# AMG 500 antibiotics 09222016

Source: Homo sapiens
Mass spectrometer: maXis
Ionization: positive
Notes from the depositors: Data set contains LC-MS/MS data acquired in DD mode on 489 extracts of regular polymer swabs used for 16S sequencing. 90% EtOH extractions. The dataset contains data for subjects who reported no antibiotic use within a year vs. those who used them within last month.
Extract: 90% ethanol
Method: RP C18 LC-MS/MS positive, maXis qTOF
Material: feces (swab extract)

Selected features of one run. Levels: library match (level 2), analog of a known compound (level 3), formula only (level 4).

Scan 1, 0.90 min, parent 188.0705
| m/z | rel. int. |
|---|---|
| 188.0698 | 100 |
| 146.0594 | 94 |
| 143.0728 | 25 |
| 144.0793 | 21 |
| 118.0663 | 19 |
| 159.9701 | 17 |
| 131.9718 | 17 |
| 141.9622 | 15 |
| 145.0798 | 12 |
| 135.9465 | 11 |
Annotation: The ion is C11H10NO2+. Confidence 0.96.
Peak assignments: 118.0663: C8H8N+ (loss of C3H2O2); 143.0728: C10H9N+•; 146.0594: C9H8NO+ (loss of C2H2O); 188.0698: precursor

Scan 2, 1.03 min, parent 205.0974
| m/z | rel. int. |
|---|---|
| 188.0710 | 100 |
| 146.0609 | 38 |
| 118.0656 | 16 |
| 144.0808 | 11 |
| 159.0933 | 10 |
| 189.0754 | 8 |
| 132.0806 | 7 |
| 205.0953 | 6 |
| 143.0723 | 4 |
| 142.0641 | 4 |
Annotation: Level 2: Tryptophan | C11H12N2O2 | [M+H]+ | NC(Cc1c[nH]c2ccccc12)C(=O)O Could also be O=C(O)CNCc1c[nH]c2ccccc12.
Peak assignments: 118.0656: C8H8N+ (loss of C3H5NO2); 132.0806: C9H10N+ (loss of C2H3NO2); 144.0808: C10H10N+ (loss of CH3NO2); 146.0609: C9H8NO+ (loss of C2H5NO); 188.0710: C11H10NO2+ (loss of NH3); 205.0953: precursor

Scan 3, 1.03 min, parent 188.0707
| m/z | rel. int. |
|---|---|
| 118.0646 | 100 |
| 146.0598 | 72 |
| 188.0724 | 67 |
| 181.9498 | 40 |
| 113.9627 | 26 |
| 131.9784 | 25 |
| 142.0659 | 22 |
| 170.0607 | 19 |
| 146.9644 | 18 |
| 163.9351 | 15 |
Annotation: The ion is C11H10NO2+. Confidence 1.00.
Peak assignments: 118.0646: C8H8N+ (loss of C3H2O2); 142.0659: C10H8N+ (loss of CH2O2); 146.0598: C9H8NO+ (loss of C2H2O); 170.0607: C11H8NO+ (loss of H2O); 188.0724: precursor

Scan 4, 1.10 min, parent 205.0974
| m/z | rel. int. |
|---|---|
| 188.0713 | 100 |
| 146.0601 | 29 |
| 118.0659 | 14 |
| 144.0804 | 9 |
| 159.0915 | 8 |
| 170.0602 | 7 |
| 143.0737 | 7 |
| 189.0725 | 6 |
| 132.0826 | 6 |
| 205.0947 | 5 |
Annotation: [M+H]+ of Tryptophan (C11H12N2O2); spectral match. NC(Cc1c[nH]c2ccccc12)C(=O)O The spectrum does not separate it from O=C(O)CNCc1c[nH]c2ccccc12.
Peak assignments: 118.0659: C8H8N+ (loss of C3H5NO2); 144.0804: C10H10N+ (loss of CH3NO2); 146.0601: C9H8NO+ (loss of C2H5NO); 159.0915: C10H11N2+ (loss of CH2O2); 170.0602: C11H8NO+ (loss of H2O + NH3); 188.0713: C11H10NO2+ (loss of NH3)

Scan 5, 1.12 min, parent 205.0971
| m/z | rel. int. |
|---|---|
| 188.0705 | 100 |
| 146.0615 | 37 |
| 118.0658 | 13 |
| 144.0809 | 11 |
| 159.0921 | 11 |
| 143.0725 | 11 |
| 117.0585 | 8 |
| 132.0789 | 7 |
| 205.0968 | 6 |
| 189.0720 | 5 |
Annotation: Neutral formula C11H12N2O2 ([M+H]+); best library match Tryptophan, SMILES NC(Cc1c[nH]c2ccccc12)C(=O)O. The spectrum does not separate it from O=C(O)CNCc1c[nH]c2ccccc12. Compound class: Indoles and derivatives.
Peak assignments: 118.0658: C8H8N+ (loss of C3H5NO2); 143.0725: C10H9N+•; 144.0809: C10H10N+ (loss of CH3NO2); 159.0921: C10H11N2+ (loss of CH2O2); 188.0705: C11H10NO2+ (loss of NH3); 205.0968: precursor

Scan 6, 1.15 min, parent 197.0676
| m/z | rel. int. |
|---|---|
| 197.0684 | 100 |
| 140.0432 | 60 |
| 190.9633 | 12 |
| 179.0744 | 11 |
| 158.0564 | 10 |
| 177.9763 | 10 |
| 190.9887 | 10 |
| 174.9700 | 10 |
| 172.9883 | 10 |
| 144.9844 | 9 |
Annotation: Unassigned.

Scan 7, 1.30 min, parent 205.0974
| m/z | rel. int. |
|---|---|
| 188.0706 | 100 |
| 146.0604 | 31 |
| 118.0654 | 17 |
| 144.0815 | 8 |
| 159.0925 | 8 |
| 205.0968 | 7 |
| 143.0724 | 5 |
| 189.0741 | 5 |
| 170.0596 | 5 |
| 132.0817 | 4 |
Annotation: [M+H]+, C11H12N2O2, NC(Cc1c[nH]c2ccccc12)C(=O)O, Tryptophan [level 2] The spectrum does not separate it from O=C(O)CNCc1c[nH]c2ccccc12.
Peak assignments: 118.0654: C8H8N+ (loss of C3H5NO2); 132.0817: C9H10N+ (loss of C2H3NO2); 144.0815: C10H10N+ (loss of CH3NO2); 146.0604: C9H8NO+ (loss of C2H5NO); 159.0925: C10H11N2+ (loss of CH2O2); 170.0596: C11H8NO+ (loss of H2O + NH3); 188.0706: C11H10NO2+ (loss of NH3); 205.0968: precursor

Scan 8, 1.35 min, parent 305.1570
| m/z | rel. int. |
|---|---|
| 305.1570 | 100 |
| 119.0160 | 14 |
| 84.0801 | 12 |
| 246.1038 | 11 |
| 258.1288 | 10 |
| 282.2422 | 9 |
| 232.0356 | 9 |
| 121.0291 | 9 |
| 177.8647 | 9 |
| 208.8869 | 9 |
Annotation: No annotation.

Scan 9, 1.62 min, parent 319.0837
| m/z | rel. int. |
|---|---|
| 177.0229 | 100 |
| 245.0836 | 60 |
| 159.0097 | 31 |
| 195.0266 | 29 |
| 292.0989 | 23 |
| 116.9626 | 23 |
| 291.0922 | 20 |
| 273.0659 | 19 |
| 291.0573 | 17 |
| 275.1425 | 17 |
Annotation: No confident match or formula.

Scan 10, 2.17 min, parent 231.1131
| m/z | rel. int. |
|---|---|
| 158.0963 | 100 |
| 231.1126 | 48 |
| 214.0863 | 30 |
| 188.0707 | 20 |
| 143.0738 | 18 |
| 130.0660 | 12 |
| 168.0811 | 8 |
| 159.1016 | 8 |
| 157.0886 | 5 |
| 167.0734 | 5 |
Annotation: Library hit: Tetrahydroharman-3-carboxylic acid; C13H14N2O2; [M+H]+; CC1NC(C(=O)O)Cc2c1[nH]c1ccccc21. Compound class: Alkaloids and derivatives > Harmala alkaloids.
Peak assignments: 130.0660: C9H8N+ indolylmethyl (quinolinium); 143.0738: C10H9N+•; 158.0963: C11H12N+ (loss of C2H3NO2); 168.0811: C12H10N+ (loss of CH5NO2); 188.0707: C11H10NO2+ (loss of C2H5N); 214.0863: C13H12NO2+ (loss of NH3); 231.1126: precursor

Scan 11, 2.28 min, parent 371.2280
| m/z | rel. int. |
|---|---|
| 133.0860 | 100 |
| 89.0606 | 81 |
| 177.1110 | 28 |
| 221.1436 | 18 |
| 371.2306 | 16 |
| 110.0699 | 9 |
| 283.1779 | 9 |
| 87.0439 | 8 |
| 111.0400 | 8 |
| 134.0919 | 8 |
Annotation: The ion is C16H35O9+. Confidence 0.92.
Peak assignments: 87.0439: C4H7O2+; 89.0606: C4H9O2+; 133.0860: C6H13O3+; 371.2306: precursor

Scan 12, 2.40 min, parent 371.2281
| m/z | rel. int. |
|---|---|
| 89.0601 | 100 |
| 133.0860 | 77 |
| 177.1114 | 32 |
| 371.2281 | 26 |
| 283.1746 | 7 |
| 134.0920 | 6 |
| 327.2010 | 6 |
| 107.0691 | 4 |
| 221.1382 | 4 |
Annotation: Octaethylene glycol, OCCOCCOCCOCCOCCOCCOCCOCCO; C16H34O9, [M+H]+. No standard was run. Likely class: Organooxygen compounds. Confidence 0.92.
Peak assignments: 89.0601: C4H9O2+; 133.0860: C6H13O3+; 221.1382: C10H21O5+ (loss of C6H14O4); 327.2010: C14H31O8+ (loss of C2H4O); 371.2281: precursor
Structure candidates for C16H34O9 [M+H]+, most likely first: Octaethylene glycol, OCCOCCOCCOCCOCCOCCOCCOCCO 92%; other 8%
